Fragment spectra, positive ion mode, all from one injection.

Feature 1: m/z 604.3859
87.044 431 C4H7O2+
121.066 129 C8H9O+
163.077 138
177.127 999 C12H17O+
178.133 138
207.102 654 C12H15O3+
208.108 70
219.140 60 C14H19O2+
263.164 493 C16H23O3+
264.170 133
[M+NH4]+ of C34H50O8: Cc1cc(CCC(=O)OCCOCCOCCOC(=O)CCc2cc(C)c(O)c(C(C)(C)C)c2)cc(C(C)(C)C)c1O, or an isomer much like it. Class: Benzene and substituted derivatives. RT = 175 s.
Possible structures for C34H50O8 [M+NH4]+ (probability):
  Cc1cc(CCC(=O)OCCOCCOCCOC(=O)CCc2cc(C)c(O)c(C(C)(C)C)c2)cc(C(C)(C)C)c1O: 0.43
  something else: 0.57

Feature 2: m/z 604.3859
53.999 56
83.066 66
87.044 524 C4H7O2+
89.060 114
121.066 163 C8H9O+
133.087 71
135.838 68
149.906 66
163.076 123 C10H11O2+
177.127 999 C12H17O+
178.132 100
182.962 72
186.870 68
207.101 629 C12H15O3+
263.163 806 C16H23O3+
[M+NH4]+ of C34H50O8: Cc1cc(CCC(=O)OCCOCCOCCOC(=O)CCc2cc(C)c(O)c(C(C)(C)C)c2)cc(C(C)(C)C)c1O, or an isomer much like it. Class: Benzene and substituted derivatives. RT = 206 s.
Possible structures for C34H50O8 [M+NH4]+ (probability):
  Cc1cc(CCC(=O)OCCOCCOCCOC(=O)CCc2cc(C)c(O)c(C(C)(C)C)c2)cc(C(C)(C)C)c1O: 0.42
  something else: 0.58

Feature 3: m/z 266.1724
57.070 16 C4H9+
59.050 16 C3H7O+
63.046 15
69.071 20 C5H9+
71.086 20 C5H11+
73.029 110 C3H5O2+
78.989 15
85.102 16 C6H13+
89.060 22
95.086 18 C7H11+
98.985 39
109.101 27 C8H13+
135.050 17
151.113 16 C10H15O+
188.122 18
195.125 29
225.997 19
226.956 29
266.172 999 C13H25NNaO3+ precursor
Ion C13H25NNaO3+, likely [M+Na]+ of C13H25NO3; structure open. Another ion of the same compound would help confirm this. RT = 217 s

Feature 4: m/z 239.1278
57.071 63 C4H9+
59.050 842 C3H7O+
83.086 40 C6H11+
89.061 159 C4H9O2+
95.086 40 C7H11+
105.033 999 C7H5O+
106.038 118
163.075 985 C10H11O2+
164.081 117
194.944 206
198.003 101
199.999 203
216.013 43
217.963 183
218.009 114
Ion C13H19O4+, likely [M+H]+ of C13H18O4; structure open. RT = 218 s.
Possible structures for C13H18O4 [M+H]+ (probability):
  2-[2-(2-methoxyethoxy)ethoxy]-1-phenylethanone, COCCOCCOCC(=O)c1ccccc1: 0.14
  1-(2-hydroxypropoxy)propan-2-yl benzoate, CC(O)COCC(C)OC(=O)c1ccccc1: 0.09
  something else: 0.77

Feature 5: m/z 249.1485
85.065 999 C5H9O+
86.069 52
135.081 190 C9H11O+
149.060 187 C9H9O2+
175.114 134
184.972 63
185.930 82
203.938 164
208.944 162
226.954 345
249.152 70
Composition C15H21O3+; not identified further. RT = 250 s

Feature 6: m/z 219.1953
55.055 343 C4H7+
57.070 547 C4H9+
59.050 44 C3H7O+
83.085 143 C6H11+
89.060 999
90.063 56
90.976 126
101.096 323 C6H13O+
107.070 192 C4H11O3+
145.122 91 C8H17O2+
163.133 49 C8H19O3+
Composition C12H27O3+; not identified further. Class: Organooxygen compounds. RT = 296 s

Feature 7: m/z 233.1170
57.071 103 C4H9+
83.049 263 C5H7O+
85.065 182 C5H9O+
88.022 120
111.045 119 C6H7O2+
113.061 131 C6H9O2+
121.028 285 C7H5O2+
133.066 53 C9H9O+
135.082 122
136.054 135
149.060 999 C9H9O2+
159.081 80 C11H11O+
161.096 253 C11H13O+
164.083 552
173.097 91 C12H13O+
175.114 121
177.091 227 C11H13O2+
179.109 108
193.134 113
205.125 145
217.125 61
233.117 899 C14H17O3+ precursor
Composition C14H17O3+; not identified further. RT = 302 s

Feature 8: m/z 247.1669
57.071 65 C4H9+
124.087 999 C6H10N3+
125.092 89
Composition C12H19N6+; not identified further. RT = 302 s

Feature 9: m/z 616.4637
57.071 96 C4H9+
71.086 260 C5H11+
73.029 71 C3H5O2+
73.066 64 C4H9O+
85.080 47
85.102 293 C6H13+
87.027 43
89.060 999 C4H9O2+
127.858 51
133.088 703
168.180 50
177.114 101
278.908 51
449.299 60
503.274 52
Composition C30H66NO11+; not identified further. Class: Organooxygen compounds. RT = 306 s

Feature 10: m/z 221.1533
57.070 89 C4H9+
71.086 193 C5H11+
81.070 55 C6H9+
95.050 27 C6H7O+
99.080 55 C6H11O+
119.049 96 C8H7O+
123.044 50 C7H7O2+
133.065 28 C9H9O+
135.080 62 C9H11O+
137.060 73 C8H9O2+
140.962 41
147.080 314 C10H11O+
148.084 38
149.060 29 C9H9O2+
149.096 29 C10H13O+
151.075 279 C9H11O2+
158.972 44
161.098 29
165.091 232 C10H13O2+
166.097 30
193.125 28
221.153 999 C14H21O2+ precursor
Ion C14H21O2+, likely [M+H]+ of C14H20O2; structure open. RT = 311 s.
Possible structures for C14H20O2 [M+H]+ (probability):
  1-(4-ethoxyphenyl)-3-methylpentan-1-one, CCOc1ccc(C(=O)CC(C)CC)cc1: 0.30
  something else: 0.70

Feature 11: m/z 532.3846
57.070 485 C4H9+
87.045 88 C4H7O2+
89.060 999
90.063 61
121.066 389 C8H9O+
133.086 752
144.135 41
147.082 190
165.093 219
177.114 204
177.128 50 C12H17O+
209.120 88
233.190 261 C16H25O+
234.195 55
265.313 41
277.220 229
278.221 68
321.246 64
382.857 42
403.240 228
447.354 60
515.368 205
Composition C28H54NO8+; not identified further. Class: Benzene and substituted derivatives. RT = 314 s

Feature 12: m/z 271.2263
55.055 252 C4H7+
57.070 746 C4H9+
67.054 472 C5H7+
69.071 822 C5H9+
71.086 461 C5H11+
81.070 675 C6H9+
83.086 607 C6H11+
95.085 999 C7H11+
97.101 608 C7H13+
99.080 178
109.101 800 C8H13+
111.118 326 C8H15+
121.103 344
123.118 437 C9H15+
135.119 328
137.134 233 C10H17+
147.119 267
150.105 322
151.150 227
161.134 265
217.195 461 C16H25+
235.205 432 C16H27O+
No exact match. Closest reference: 8-hydroxy-8-(3-octyloxiran-2-yl)octanoic acid, CCCCCCCCC1OC1C(O)CCCCCCC(=O)O ([M+H]+ 315.2530), shifted by -44.0262 (-C2H4O). That gives C16H30O3 ([M+H]+). The formula is firmer than the structure. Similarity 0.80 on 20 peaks. RT = 315 s

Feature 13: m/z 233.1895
57.071 104 C4H9+
69.071 101 C5H9+
88.022 41
107.049 329 C7H7O+
135.080 999 C9H11O+
136.084 105
149.098 176
163.112 612 C11H15O+
164.117 99
177.130 68
179.106 104
233.193 252
Composition C16H25O+; not identified further. RT = 315 s

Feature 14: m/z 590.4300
57.070 149 C4H9+
71.086 383 C5H11+
85.101 278 C6H13+
87.044 172 C4H7O2+
89.060 999
90.063 42
121.065 228 C8H9O+
133.086 636
147.082 105
165.091 139 C10H13O2+
177.112 143
247.205 261 C17H27O+
248.212 40
291.231 237 C19H31O2+
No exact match. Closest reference: Nonoxynol-9, CCCCCCCCCc1ccc(OCCOCCOCCOCCOCCOCCOCCOCCOCCO)cc1 ([M+NH4]+ 634.4525), shifted by -44.0262 (-C2H4O). Formula C31H56O9, [M+NH4]+. Treat the relationship as a lead only. RT = 317 s

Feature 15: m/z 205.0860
57.070 100 C4H9+
115.964 81
149.023 999 C8H5O3+
150.027 116
Composition C12H13O3+; not identified further. RT = 319 s.
Possible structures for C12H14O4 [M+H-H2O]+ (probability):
  Monobutyl phthalate, CCCCOC(=O)c1ccccc1C(=O)O: 0.41
  something else: 0.59

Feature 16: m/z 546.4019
57.070 155 C4H9+
71.086 360 C5H11+
85.101 152 C6H13+
87.045 103 C4H7O2+
89.060 999
121.065 310 C8H9O+
133.086 750
147.082 101
149.098 67
165.091 235 C10H13O2+
177.115 140
191.108 59 C12H15O2+
209.120 80
247.205 221 C17H27O+
291.231 228 C19H31O2+
403.240 109
447.357 84
529.383 112
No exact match. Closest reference: Nonoxynol-9, CCCCCCCCCc1ccc(OCCOCCOCCOCCOCCOCCOCCOCCOCCO)cc1 ([M+NH4]+ 634.4525), shifted by -88.0524 (-C4H8O2). That gives C29H52O8 ([M+NH4]+). RT = 319 s

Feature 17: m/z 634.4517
57.071 118 C4H9+
71.086 297 C5H11+
73.029 50
85.101 181 C6H13+
87.044 183 C4H7O2+
89.060 999 C4H9O2+
90.064 45
121.066 157
131.071 46 C6H11O3+
133.086 604 C6H13O3+
147.081 71 C10H11O+
149.097 47 C10H13O+
165.093 97
177.114 147
184.076 94
247.205 173 C17H27O+
291.231 241 C19H31O2+
Tentative: Nonoxynol-9 (C33H60O10, [M+NH4]+), CCCCCCCCCc1ccc(OCCOCCOCCOCCOCCOCCOCCOCCOCCO)cc1, or a close isomer. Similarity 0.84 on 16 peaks. RT = 319 s

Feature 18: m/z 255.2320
55.055 253 C4H7+
57.034 196 C3H5O+
57.070 664 C4H9+
67.055 288 C5H7+
69.070 524 C5H9+
71.086 408 C5H11+
81.070 523 C6H9+
83.086 531 C6H11+
85.102 201 C6H13+
93.071 205 C7H9+
95.086 615 C7H11+
97.101 446 C7H13+
107.087 270 C8H11+
109.102 438 C8H13+
121.103 242 C9H13+
123.117 318 C9H15+
135.117 405 C10H15+
144.138 485
149.135 266
163.150 221
219.214 348
255.231 999 C16H31O2+ precursor
Composition C16H31O2+; not identified further. Class: Fatty Acyls. RT = 320 s

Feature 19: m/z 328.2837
57.070 176 C4H9+
69.070 263 C5H9+
71.086 134 C5H11+
81.070 188 C6H9+
83.086 308 C6H11+
95.016 141
95.085 207 C7H11+
97.065 80 C6H9O+
97.101 272 C7H13+
100.076 97 C5H10NO+
109.101 137 C8H13+
111.080 94 C7H11O+
111.117 160 C8H15+
114.091 123 C6H12NO+
121.101 123 C9H13+
135.117 161 C10H15+
149.132 128 C11H17+
171.014 157
247.241 278 C18H31+
265.252 213 C18H33O+
282.278 999 C18H36NO+
283.282 257
Composition C19H38NO3+; not identified further. RT = 324 s

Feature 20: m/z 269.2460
55.055 341 C4H7+
57.034 311 C3H5O+
57.070 669 C4H9+
67.055 286 C5H7+
69.070 566 C5H9+
71.086 437 C5H11+
81.070 623 C6H9+
83.086 455 C6H11+
85.102 257 C6H13+
95.085 999 C7H11+
97.101 541 C7H13+
103.039 378
109.101 728 C8H13+
123.117 479 C9H15+
135.117 332 C10H15+
137.134 276
171.081 299
213.131 562
227.147 386
228.235 266
253.199 268
269.247 938 C17H33O2+ precursor
Composition C17H33O2+; not identified further. RT = 325 s

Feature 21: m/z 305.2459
57.070 269 C4H9+
71.049 236 C4H7O+
71.086 160 C5H11+
85.101 155 C6H13+
90.976 328
95.085 211 C7H11+
107.071 91
107.087 111 C8H11+
109.102 152 C8H13+
121.103 134 C9H13+
133.103 110
145.103 120
147.119 103
159.119 96
171.138 408 C10H19O2+
173.135 124
201.164 447 C15H21+
215.182 91
269.225 259 C20H29+
287.236 903 C20H31O+
288.245 222
305.246 999 C20H33O2+ precursor
Precursor ion composition C20H33O2+; no structure assigned. RT = 326 s

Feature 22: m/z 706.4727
57.070 93 C4H9+
71.086 235 C5H11+
73.029 999 C3H5O2+
85.101 119 C6H13+
87.044 96 C4H7O2+
89.060 319 C4H9O2+
117.056 43 C5H9O3+
121.065 104 C8H9O+
133.086 160 C6H13O3+
147.081 54 C10H11O+
165.091 64 C10H13O2+
177.115 41
184.073 175
205.110 53
247.205 101 C17H27O+
291.231 130 C19H31O2+
Ion C36H68NO12+, likely [M+NH4]+ of C36H64O12; structure open. RT = 329 s.
Possible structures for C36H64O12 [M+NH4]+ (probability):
  CCCCCCCCCc1ccc(OCCOCCOCCOCCOCCOCCOCCOCCOCCOCCOC=O)cc1 (in silico): 0.15
  CCCCCCCCCc1ccc(OCCOCCOCCOCCOCCOCCOCCOCCOCCOCC(=O)OC)cc1: 0.08
  CCCCCCCCCc1ccc(OCCOCCOCCOCCOCCOCCOCCOCCOCCOCCC(=O)O)cc1: 0.07
  something else: 0.70

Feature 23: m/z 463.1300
73.047 100
91.057 274 C4H11S+
149.045 82
167.055 266
223.063 763
224.064 160
225.043 576
226.043 110
227.022 94
281.050 91
283.029 76
285.008 124
297.081 70
299.061 999
300.061 268
301.058 109
355.069 144
356.070 62
Composition C23H22F3N2O3S+; not identified further. RT = 331 s

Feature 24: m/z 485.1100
57.070 376 C4H9+
71.086 604 C5H11+
73.029 999 C3H5O2+
85.101 370 C6H13+
89.060 779
90.977 81
93.071 87
121.065 768
133.086 616
147.082 111
149.098 85 C7H14FO2+
165.091 450
177.112 154
209.120 155
247.205 142
291.231 182
315.179 963
327.232 99
351.250 248
373.238 117
441.323 185
485.114 275 C23H21F3N2NaO3S+ precursor
Composition C23H21F3N2NaO3S+; not identified further. Another ion of the same compound would help confirm this. RT = 331 s

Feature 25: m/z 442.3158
57.070 285 C4H9+
71.086 573 C5H11+
73.029 985 C3H5O2+
83.086 72 C6H11+
85.101 299 C6H13+
89.060 530
90.976 371
95.086 54 C7H11+
103.039 276 C4H7O3+
121.066 604 C8H9O+
133.086 332
147.082 70 C10H11O+
155.145 175
165.091 538 C10H13O2+
166.095 68
184.076 152 C12H10NO+
185.156 250
271.153 999 C14H23O5+
272.161 175
327.233 169 C22H31O2+
328.229 263 C21H30NO2+
374.242 216
Composition C24H44NO6+; not identified further. RT = 333 s

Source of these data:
Instrument: Q Exactive
Preparation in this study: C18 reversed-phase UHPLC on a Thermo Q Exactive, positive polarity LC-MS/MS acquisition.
Run type: pooled QC
Method: C18 RP-UHPLC, positive mode, Q Exactive
Data set: ONR HumanStudy
Keywords: Sleep
